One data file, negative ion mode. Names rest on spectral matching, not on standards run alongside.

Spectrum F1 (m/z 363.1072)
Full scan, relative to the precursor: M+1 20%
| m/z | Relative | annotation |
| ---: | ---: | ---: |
| 315.086 | 16 | C17H15O6- |
| 256.073 | 8 |  |
| 195.065 | 40 | C10H11O4- |
| 167.033 | 70 | C8H7O4- |
| 165.054 | 100 | C9H9O3- |
| 152.010 | 14 |  |
| 150.030 | 32 |  |
| 123.044 | 13 | C7H7O2- |
Annotation: Composition C18H19O8-; not identified further. Elutes at 2.0 min. Energy setting: 30.

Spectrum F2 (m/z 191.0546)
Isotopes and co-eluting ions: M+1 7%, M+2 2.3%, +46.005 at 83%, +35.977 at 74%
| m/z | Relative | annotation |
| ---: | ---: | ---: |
| 191.054 | 100 | C7H11O6- precursor |
| 158.053 | 3 |  |
| 141.018 | 5 | C6H5O4- |
| 138.830 | 3 |  |
| 129.018 | 15 | C5H5O4- |
| 111.007 | 46 | C5H3O3- |
| 103.117 | 3 |  |
| 102.947 | 15 |  |
| 87.007 | 20 | C3H3O3- |
| 85.028 | 26 | C4H5O2- |
| 83.012 | 4 | C4H3O2- |
| 71.012 | 3 | C3H3O2- |
| 57.033 | 16 | C3H5O- |
Annotation: Composition C7H11O6-; not identified further. Elutes at 2.0 min. Energy setting: 30.

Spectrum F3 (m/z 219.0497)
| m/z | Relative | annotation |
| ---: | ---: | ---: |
| 219.049 | 20 | C8H11O7- precursor |
| 193.139 | 19 |  |
| 173.044 | 22 | C7H9O5- |
| 152.146 | 17 |  |
| 129.017 | 72 | C5H5O4- |
| 121.103 | 17 |  |
| 111.007 | 82 | C5H3O3- |
| 108.020 | 19 |  |
| 99.007 | 100 | C4H3O3- |
| 73.028 | 32 | C3H5O2- |
| 71.012 | 23 | C3H3O2- |
| 57.033 | 23 | C3H5O- |
Annotation: Composition C8H11O7-; not identified further. Elutes at 2.0 min. Energy setting: 30.

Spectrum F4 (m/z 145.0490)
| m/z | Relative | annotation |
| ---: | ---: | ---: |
| 145.049 | 28 | C6H9O4- precursor |
| 115.919 | 43 |  |
| 101.059 | 100 | C5H9O2- |
| 83.049 | 93 | C5H7O- |
Annotation: Composition C6H9O4-; not identified further. Class: Fatty Acyls. Elutes at 2.2 min. Energy setting: 30.

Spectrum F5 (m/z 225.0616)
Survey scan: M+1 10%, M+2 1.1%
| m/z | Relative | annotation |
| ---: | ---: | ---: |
| 225.061 | 14 | C8H9N4O4- precursor |
| 197.066 | 100 | C7H9N4O3- |
| 154.060 | 35 | C6H8N3O2- |
| 140.045 | 18 | C5H6N3O2- |
| 127.050 | 40 | C5H7N2O2- |
| 72.044 | 9 | C3H6NO- |
Annotation: Composition C8H9N4O4-; not identified further. Elutes at 2.3 min. Energy setting: 30.

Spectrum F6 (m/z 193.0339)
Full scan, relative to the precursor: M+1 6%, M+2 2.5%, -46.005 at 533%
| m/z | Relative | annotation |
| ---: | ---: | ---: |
| 173.025 | 6 |  |
| 147.028 | 100 | C5H7O5- |
| 129.017 | 21 | C5H5O4- |
| 99.007 | 8 | C4H3O3- |
| 85.028 | 7 | C4H5O2- |
| 59.012 | 16 | C2H3O2- acetate or sugar cross-ring ion |
| 57.033 | 11 | C3H5O- |
Annotation: Ribono-1,4-lactone, C5H8O5, [M+HCOO]-, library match (level 2). SMILES O=C1OC(CO)C(O)C1O. Elutes at 2.4 min. Energy setting: 30.

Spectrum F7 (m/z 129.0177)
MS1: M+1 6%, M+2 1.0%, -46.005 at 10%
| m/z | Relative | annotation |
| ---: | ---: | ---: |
| 85.028 | 12 | C4H5O2- |
| 84.942 | 8 |  |
| 83.012 | 12 | C4H3O2- |
| 72.992 | 17 | C2HO3- |
| 67.017 | 100 | C4H3O- |
| 57.033 | 67 | C3H5O- |
| 55.017 | 10 | C3H3O- |
Annotation: Composition C5H5O4-; not identified further. Elutes at 2.4 min. Energy setting: 30.

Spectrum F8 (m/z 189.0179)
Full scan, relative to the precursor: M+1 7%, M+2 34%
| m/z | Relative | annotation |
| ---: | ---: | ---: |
| 189.018 | 100 | C10H5O4- precursor |
| 181.171 | 2 |  |
| 161.023 | 24 | C9H5O3- |
| 159.154 | 2 |  |
| 133.028 | 15 | C8H5O2- |
| 105.033 | 31 | C7H5O- |
| 100.924 | 3 |  |
| 63.903 | 2 |  |
Annotation: Ion C10H5O4-, likely [M-H]- of C10H6O4; structure open. Elutes at 2.5 min. Energy setting: 30.
Chance of each structure for C10H6O4 [M-H]-: O=C1C(=O)c2ccccc2C(O)=C1O (in silico) (0.14) | 5,8-Dihydroxy-1,4-naphthoquinone, O=C1C=CC(=O)c2c(O)ccc(O)c21 (0.10) | furo[2,3-f][1]benzofuran-4,8-diol, Oc1c2ccoc2c(O)c2ccoc12 (0.05) | 7-hydroxy-1-oxo-1H-isochromene-3-carbaldehyde, O=Cc1cc2ccc(O)cc2c(=O)o1 (0.04) | none of these (0.67)

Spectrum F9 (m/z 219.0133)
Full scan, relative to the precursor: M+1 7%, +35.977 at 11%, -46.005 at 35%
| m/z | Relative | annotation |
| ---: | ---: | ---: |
| 129.018 | 34 | C5H5O4- |
| 111.007 | 20 | C5H3O3- |
| 99.007 | 100 | C4H3O3- |
| 73.028 | 25 | C3H5O2- |
| 71.012 | 59 | C3H3O2- |
| 57.033 | 28 | C3H5O- |
Annotation: Composition C7H7O8-; not identified further. Elutes at 2.6 min. Energy setting: 30.

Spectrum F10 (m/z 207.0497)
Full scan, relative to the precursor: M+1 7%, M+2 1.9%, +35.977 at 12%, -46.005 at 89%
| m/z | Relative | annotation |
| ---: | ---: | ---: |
| 190.830 | 17 |  |
| 189.019 | 16 |  |
| 163.059 | 30 | C6H11O5- |
| 161.044 | 15 | C6H9O5- |
| 113.023 | 83 | C5H5O3- |
| 105.002 | 14 |  |
| 101.023 | 25 | C4H5O3- |
| 95.012 | 18 | C5H3O2- |
| 93.086 | 14 |  |
| 85.028 | 37 | C4H5O2- |
| 83.012 | 100 | C4H3O2- |
| 71.012 | 36 | C3H3O2- |
| 69.033 | 18 | C4H5O- |
Annotation: Composition C7H11O7-; not identified further. Elutes at 2.7 min. Energy setting: 30.

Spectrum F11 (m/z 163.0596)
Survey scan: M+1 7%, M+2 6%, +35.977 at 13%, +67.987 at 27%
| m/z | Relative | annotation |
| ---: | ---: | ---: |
| 163.059 | 66 | C6H11O5- precursor |
| 131.033 | 6 | C5H7O4- |
| 119.049 | 7 |  |
| 113.022 | 8 | C5H5O3- |
| 101.023 | 100 | C4H5O3- |
| 89.023 | 5 | C3H5O3- |
| 86.002 | 4 |  |
| 85.028 | 27 | C4H5O2- |
| 73.028 | 8 | C3H5O2- |
| 71.012 | 28 | C3H3O2- |
| 59.012 | 39 | C2H3O2- |
Annotation: Composition C6H11O5-; not identified further. Elutes at 2.9 min. Energy setting: 30.

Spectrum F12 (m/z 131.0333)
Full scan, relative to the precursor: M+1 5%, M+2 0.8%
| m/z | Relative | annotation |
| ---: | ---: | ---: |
| 131.033 | 18 | C5H7O4- precursor |
| 113.023 | 10 | C5H5O3- |
| 87.043 | 100 | C4H7O2- |
| 69.033 | 11 | C4H5O- |
Annotation: Composition C5H7O4-; not identified further. Elutes at 2.9 min. Energy setting: 30.

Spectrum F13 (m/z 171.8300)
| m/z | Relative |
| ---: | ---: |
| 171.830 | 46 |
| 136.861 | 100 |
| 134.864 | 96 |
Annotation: Unassigned. Elutes at 3.1 min. Energy setting: 30.

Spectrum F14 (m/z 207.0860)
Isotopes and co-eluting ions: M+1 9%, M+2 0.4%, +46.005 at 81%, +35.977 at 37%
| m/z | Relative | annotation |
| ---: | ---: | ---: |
| 207.086 | 27 | C8H15O6- precursor |
| 163.060 | 100 | C6H11O5- |
| 131.033 | 27 | C5H7O4- |
| 113.023 | 20 | C5H5O3- |
| 101.023 | 75 | C4H5O3- |
| 97.028 | 4 | C5H5O2- |
| 85.028 | 36 | C4H5O2- |
| 73.028 | 23 | C3H5O2- |
| 71.012 | 28 | C3H3O2- |
| 59.012 | 32 | C2H3O2- |
Annotation: Ion C8H15O6-, likely [M-H]- of C8H16O6; structure open. Elutes at 3.1 min. Energy setting: 30.
Chance of each structure for C8H16O6 [M-H]-: 6-ethenoxyhexane-1,2,3,4,5-pentol, C=COCC(O)C(O)C(O)C(O)CO (0.44) | CC1OCC(O)C(C(O)C(O)CO)O1 (0.04) | 1-(1,3-dioxolan-2-yl)pentane-1,2,3,4-tetrol, CC(O)C(O)C(O)C(O)C1OCCO1 (0.03) | none of these (0.49)

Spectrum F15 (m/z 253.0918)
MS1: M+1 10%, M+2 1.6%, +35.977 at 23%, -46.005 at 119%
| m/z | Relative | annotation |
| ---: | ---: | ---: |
| 213.816 | 7 |  |
| 207.086 | 100 | C8H15O6- |
| 198.952 | 7 |  |
| 163.060 | 89 | C6H11O5- |
| 101.022 | 10 | C4H5O3- |
| 59.012 | 7 | C2H3O2- |
Annotation: Composition C9H17O8-; not identified further. Elutes at 3.1 min. Energy setting: 30.

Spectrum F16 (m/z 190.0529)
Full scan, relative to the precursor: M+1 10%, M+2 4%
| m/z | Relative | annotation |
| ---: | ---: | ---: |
| 190.053 | 54 | C7H12NO3S- precursor |
| 148.042 | 100 | C5H10NO2S- |
| 142.049 | 77 | C6H8NO3- |
| 112.039 | 8 | C5H6NO2- |
| 98.059 | 21 | C5H8NO- |
| 84.044 | 16 | C4H6NO- |
Annotation: N-acetyl-dl-methionine, C7H13NO3S, [M-H]-, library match (level 2). SMILES CSCCC(NC(C)=O)C(=O)O. Elutes at 3.2 min. Energy setting: 30.

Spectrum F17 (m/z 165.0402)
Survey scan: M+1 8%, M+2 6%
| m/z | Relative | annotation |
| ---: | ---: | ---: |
| 165.040 | 100 | C6H5N4O2- precursor |
| 150.016 | 5 |  |
| 149.007 | 1 |  |
| 137.075 | 1 |  |
| 122.034 | 6 | C5H4N3O- |
| 121.028 | 18 |  |
| 79.107 | 1 |  |
| 75.885 | 1 |  |
Annotation: Ion C6H5N4O2-, likely [M-H]- of C6H6N4O2; structure open. Elutes at 3.4 min. Energy setting: 30.
Chance of each structure for C6H6N4O2 [M-H]-: 7-methylxanthine, Cn1cnc2nc(O)nc(O)c21 (0.26) | 3-Methylxanthine, Cn1c(=O)[nH]c(=O)c2[nH]cnc21 (0.04) | none of these (0.70)

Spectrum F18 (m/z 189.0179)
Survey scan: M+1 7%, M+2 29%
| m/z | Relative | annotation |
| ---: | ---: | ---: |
| 189.018 | 100 | C10H5O4- precursor |
| 187.036 | 2 |  |
| 174.031 | 3 |  |
| 171.044 | 10 |  |
| 161.059 | 5 |  |
| 161.023 | 34 | C9H5O3- |
| 160.015 | 4 |  |
| 143.049 | 4 |  |
| 133.028 | 19 | C8H5O2- |
| 130.899 | 3 |  |
| 121.028 | 3 |  |
| 105.033 | 34 | C7H5O- |
Annotation: Ion C10H5O4-, likely [M-H]- of C10H6O4; structure open. Elutes at 3.5 min. Energy setting: 30.
Chance of each structure for C10H6O4 [M-H]-: O=C1C(=O)c2ccccc2C(O)=C1O (in silico) (0.14) | 5,8-Dihydroxy-1,4-naphthoquinone, O=C1C=CC(=O)c2c(O)ccc(O)c21 (0.10) | furo[2,3-f][1]benzofuran-4,8-diol, Oc1c2ccoc2c(O)c2ccoc12 (0.05) | 7-hydroxy-1-oxo-1H-isochromene-3-carbaldehyde, O=Cc1cc2ccc(O)cc2c(=O)o1 (0.04) | none of these (0.67)

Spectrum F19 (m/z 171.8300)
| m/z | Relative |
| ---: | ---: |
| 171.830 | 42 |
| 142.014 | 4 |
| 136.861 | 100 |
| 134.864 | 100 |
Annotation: No annotation. Elutes at 3.5 min. Energy setting: 30.

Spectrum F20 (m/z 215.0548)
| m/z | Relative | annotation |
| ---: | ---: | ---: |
| 215.052 | 8 | C9H11O6- precursor |
| 178.902 | 6 |  |
| 177.039 | 100 | C6H9O6- |
| 159.029 | 10 | C6H7O5- |
| 158.953 | 5 |  |
| 141.018 | 66 | C6H5O4- |
| 129.018 | 42 | C5H5O4- |
| 101.023 | 30 | C4H5O3- |
| 99.007 | 21 | C4H3O3- |
| 97.028 | 30 | C5H5O2- |
| 87.044 | 22 | C4H7O2- |
| 85.028 | 40 | C4H5O2- |
| 73.028 | 18 | C3H5O2- |
| 71.012 | 10 | C3H3O2- |
| 69.033 | 23 | C4H5O- |
| 59.012 | 9 | C2H3O2- |
Annotation: Composition C9H11O6-; not identified further. Elutes at 3.5 min. Energy setting: 30.

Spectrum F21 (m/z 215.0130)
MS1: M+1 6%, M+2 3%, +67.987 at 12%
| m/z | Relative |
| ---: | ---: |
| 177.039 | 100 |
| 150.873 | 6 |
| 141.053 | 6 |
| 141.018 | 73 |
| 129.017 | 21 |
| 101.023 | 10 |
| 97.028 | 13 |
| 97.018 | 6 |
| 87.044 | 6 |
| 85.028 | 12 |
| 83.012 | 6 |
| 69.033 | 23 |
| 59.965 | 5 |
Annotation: No confident match or formula. Elutes at 3.6 min. Energy setting: 30.

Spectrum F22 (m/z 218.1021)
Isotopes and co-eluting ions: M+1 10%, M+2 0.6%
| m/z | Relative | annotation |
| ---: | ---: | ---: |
| 218.102 | 29 | C9H16NO5- precursor |
| 146.081 | 54 | C6H12NO3- from *NC(=O)C(O)C(C)(C)CO |
| 140.034 | 5 |  |
| 88.039 | 100 | C3H6NO2- |
| 71.049 | 6 | C4H7O- from *C(C)(C)CO |
| 71.012 | 11 | C3H3O2- |
Annotation: Level 2: pantothenic acid | C9H17NO5 | [M-H]- | CC(C)(CO)C(O)C(=O)NCCC(=O)O. Elutes at 3.6 min. Energy setting: 30.

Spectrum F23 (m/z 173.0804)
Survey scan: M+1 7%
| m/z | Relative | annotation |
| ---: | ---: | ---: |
| 173.080 | 100 | C8H13O4- precursor |
| 171.065 | 1 |  |
| 142.997 | 2 |  |
| 136.861 | 6 |  |
| 129.090 | 5 | C7H13O2- |
| 127.075 | 2 | C7H11O2- |
| 123.976 | 1 |  |
| 112.986 | 7 |  |
| 111.080 | 3 | C7H11O- |
| 99.007 | 2 | C4H3O3- |
| 71.012 | 8 | C3H3O2- |
| 59.012 | 8 | C2H3O2- |
| 57.033 | 9 | C3H5O- |
Annotation: Composition C8H13O4-; not identified further. Elutes at 3.7 min. Energy setting: 30.

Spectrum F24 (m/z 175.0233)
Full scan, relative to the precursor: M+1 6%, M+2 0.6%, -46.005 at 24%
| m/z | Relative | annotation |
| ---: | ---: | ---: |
| 175.023 | 34 | C6H7O6- precursor |
| 115.002 | 100 | C4H3O4- |
| 87.007 | 49 | C3H3O3- |
| 71.012 | 34 | C3H3O2- |
| 59.012 | 24 | C2H3O2- |
Annotation: C6H8O6, seen as [M-H]-. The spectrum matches Ascorbic acid, O=C1OC(C(O)CO)C(O)=C1O (MSI level 2). Could also be OCC(O)c1oc(O)c(O)c1O. Elutes at 3.7 min. Energy setting: 30.

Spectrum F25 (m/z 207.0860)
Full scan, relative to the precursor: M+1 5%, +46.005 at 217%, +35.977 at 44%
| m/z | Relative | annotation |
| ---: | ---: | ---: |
| 207.086 | 86 | C8H15O6- precursor |
| 189.018 | 10 |  |
| 163.060 | 100 | C6H11O5- |
| 161.044 | 7 | C6H9O5- |
| 143.951 | 6 |  |
| 113.023 | 8 | C5H5O3- |
| 101.023 | 71 | C4H5O3- |
| 97.028 | 30 | C5H5O2- |
| 85.028 | 44 | C4H5O2- |
| 73.028 | 82 | C3H5O2- |
| 71.012 | 52 | C3H3O2- |
| 59.012 | 38 | C2H3O2- |
Annotation: Ion C8H15O6-, likely [M-H]- of C8H16O6; structure open. Elutes at 3.7 min. Energy setting: 30.
Chance of each structure for C8H16O6 [M-H]-: 6-ethenoxyhexane-1,2,3,4,5-pentol, C=COCC(O)C(O)C(O)C(O)CO (0.44) | CC1OCC(O)C(C(O)C(O)CO)O1 (0.04) | 1-(1,3-dioxolan-2-yl)pentane-1,2,3,4-tetrol, CC(O)C(O)C(O)C(O)C1OCCO1 (0.03) | none of these (0.49)

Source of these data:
Organism or sample type: Homo sapiens
Mass spectrometer: Thermo Q Exactive Plus Orbitrap
Time: time point 5
Material: jejunum lumen supernatant
Method: HILIC, negative mode
This injection: factor: Time point 5
Study: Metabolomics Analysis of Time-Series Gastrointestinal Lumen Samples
